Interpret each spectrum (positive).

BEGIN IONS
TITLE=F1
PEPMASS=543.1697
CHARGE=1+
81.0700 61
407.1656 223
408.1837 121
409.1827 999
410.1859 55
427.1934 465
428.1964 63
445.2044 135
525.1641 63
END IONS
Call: No confident match or formula. RT = 261 s

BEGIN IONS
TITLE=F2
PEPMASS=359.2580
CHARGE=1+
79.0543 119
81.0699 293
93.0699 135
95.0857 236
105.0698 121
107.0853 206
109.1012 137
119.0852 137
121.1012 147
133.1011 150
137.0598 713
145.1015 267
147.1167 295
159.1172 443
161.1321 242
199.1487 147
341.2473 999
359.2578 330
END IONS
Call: Fragment formulas: 341.2473 C23H33O2+, 161.1321 C12H17+, 159.1172 C12H15+, 147.1167 C11H15+, 145.1015 C11H13+, 81.0699 C6H9+. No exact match. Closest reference: Muricholic acid, CC(CCC(=O)O)C1CCC2C3C(O)C(O)C4CC(O)CCC4(C)C3CCC12C ([M+H-2H2O]+ 373.2737), shifted by -14.0157 (-CH2). That gives C23H35O3+. The scaffold is a hypothesis. RT = 250 s

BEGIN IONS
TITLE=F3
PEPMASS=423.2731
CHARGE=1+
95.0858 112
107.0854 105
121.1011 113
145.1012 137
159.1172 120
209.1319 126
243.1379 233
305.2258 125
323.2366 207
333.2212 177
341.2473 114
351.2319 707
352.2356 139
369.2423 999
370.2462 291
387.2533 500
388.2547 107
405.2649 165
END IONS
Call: Fragment formulas: 405.2649 C24H37O5+, 387.2533 C24H35O4+, 369.2423 C24H33O3+, 351.2319 C24H31O2+, 333.2212 C24H29O+, 323.2366 C23H31O+. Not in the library, but it fragments like 3a-7,12-diketo-cholanic-acid (CC(CCC(=O)O)C1CCC2C3C(=O)CC4CC(O)CCC4(C)C3CC(=O)C12C) offset by +18.0106 = +H2O. That gives C24H39O6+. The link is tentative. RT = 249 s

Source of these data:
Species: Mus musculus
Mass spectrometer: Q Exactive
Preparation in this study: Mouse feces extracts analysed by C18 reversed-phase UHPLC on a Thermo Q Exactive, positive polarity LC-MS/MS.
Run details: material: feces; medium: high-fat diet; genotype: Fpr1 knockout
Study: SEED - Fpr1
